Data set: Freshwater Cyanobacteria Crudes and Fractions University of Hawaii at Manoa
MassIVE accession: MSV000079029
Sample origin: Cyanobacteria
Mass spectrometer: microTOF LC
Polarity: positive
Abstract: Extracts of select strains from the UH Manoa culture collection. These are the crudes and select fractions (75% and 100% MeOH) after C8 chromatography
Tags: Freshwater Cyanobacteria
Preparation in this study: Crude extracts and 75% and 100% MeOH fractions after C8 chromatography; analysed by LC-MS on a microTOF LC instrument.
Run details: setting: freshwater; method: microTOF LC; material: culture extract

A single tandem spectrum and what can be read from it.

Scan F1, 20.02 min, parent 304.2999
strong (>30%): 304.299 [precursor] 212.237 [C14H30N+ (loss of C7H8)]
medium (5-30%): 213.235 290.165
weak (<5%): 272.136 261.151 273.146 268.896 184.855 247.132 262.124 288.896 275.141 301.147 217.890 292.799 264.783 216.865 254.156
Composition C21H38N+; not identified further. Class: Benzene and substituted derivatives.
